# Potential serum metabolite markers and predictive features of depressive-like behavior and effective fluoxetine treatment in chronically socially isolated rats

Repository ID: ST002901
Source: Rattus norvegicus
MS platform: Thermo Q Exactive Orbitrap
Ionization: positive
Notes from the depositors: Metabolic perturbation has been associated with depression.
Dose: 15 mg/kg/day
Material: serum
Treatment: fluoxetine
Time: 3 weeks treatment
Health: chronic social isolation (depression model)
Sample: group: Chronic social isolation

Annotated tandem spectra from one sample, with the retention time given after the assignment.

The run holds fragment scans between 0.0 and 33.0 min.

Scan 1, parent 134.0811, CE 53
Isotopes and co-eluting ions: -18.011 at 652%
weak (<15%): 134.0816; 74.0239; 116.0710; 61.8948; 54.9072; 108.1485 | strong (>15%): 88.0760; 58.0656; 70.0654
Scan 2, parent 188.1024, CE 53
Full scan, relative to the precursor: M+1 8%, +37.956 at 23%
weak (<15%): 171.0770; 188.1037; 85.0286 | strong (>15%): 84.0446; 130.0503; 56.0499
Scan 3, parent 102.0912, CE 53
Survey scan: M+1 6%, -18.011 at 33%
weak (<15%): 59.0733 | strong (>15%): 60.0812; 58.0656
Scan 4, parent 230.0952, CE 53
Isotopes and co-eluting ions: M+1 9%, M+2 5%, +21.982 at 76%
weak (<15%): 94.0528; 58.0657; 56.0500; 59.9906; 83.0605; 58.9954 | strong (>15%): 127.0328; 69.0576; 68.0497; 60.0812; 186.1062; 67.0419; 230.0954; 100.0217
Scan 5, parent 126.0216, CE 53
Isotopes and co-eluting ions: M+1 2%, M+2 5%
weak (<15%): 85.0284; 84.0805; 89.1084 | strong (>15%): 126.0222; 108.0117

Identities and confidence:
1 (134.0811): Ion C5H12NO3+, likely [M+H]+ of C5H11NO3; structure open. Likely class: Carboxylic acids and derivatives. Retention time: 10.97 min.
Peak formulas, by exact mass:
  134.0816 C5H12NO3+ (precursor)
  116.0710 C5H10NO2+ (loss of H2O)
  88.0760 C4H10NO+ (loss of CH2O2)
  74.0239 C2H4NO2+ (loss of C3H8O)
  70.0654 C4H8N+ (loss of CH2O2 + H2O)
  58.0656 C3H8N+ (loss of C2H4O3)
2 (188.1024): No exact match. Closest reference: Aceglutamide, CC(O)=NC(CCC(=N)O)C(=O)O ([M+H]+ 189.0870), shifted by -0.9840 (+HN -O). (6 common, 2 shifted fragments) Likely C7H13N3O3, observed as [M+H]+. Most simply O replaced by NH (such as acid to amide), position undetermined. Treat the relationship as a lead only. Retention time: 11.07 min.
Peak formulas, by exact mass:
  188.1037 C7H14N3O3+ (precursor)
  171.0770 C7H11N2O3+ (loss of NH3)
  130.0503 C5H8NO3+ (loss of C2H6N2)
  84.0446 C4H6NO+
  56.0499 C3H6N+
3 (102.0912): The ion is C5H12NO+. Confidence 1.00. Retention time: 11.01 min.
Peak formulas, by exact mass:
  60.0812 C3H10N+ (loss of C2H2O)
  58.0656 C3H8N+ (loss of C2H4O)
4 (230.0952): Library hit: Ergothioneine; C9H16N3O2S; [M]+; c1(=S)[nH]cc(CC(C(=O)O)[N+](C)(C)C)[nH]1. Belongs to Carboxylic acids and derivatives. Retention time: 11.89 min.
Peak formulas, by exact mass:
  230.0954 C9H16N3O2S+ (precursor)
  186.1062 C8H16N3S+ (loss of CO2)
  127.0328 C5H7N2S+
  100.0217 C4H6NS+
  94.0528 C5H6N2+•
  83.0605 C4H7N2+
  68.0497 C4H6N+
  60.0812 C3H10N+ protonated trimethylamine
  59.9906 CH2NS+
  58.9954 C2H3S+
  58.0657 C3H8N+
  56.0500 C3H6N+
5 (126.0216): C2H7NO3S, seen as [M+H]+; assigned to Taurine, NCCS(=O)(=O)O. Likely class: Organic sulfonic acids and derivatives. Retention time: 11.07 min.
Chance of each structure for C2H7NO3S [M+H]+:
  Taurine, NCCS(=O)(=O)O 0.93
  none of these 0.07
Peak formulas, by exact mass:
  126.0222 C2H8NO3S+ (precursor)
  108.0117 C2H6NO2S+ (loss of H2O)
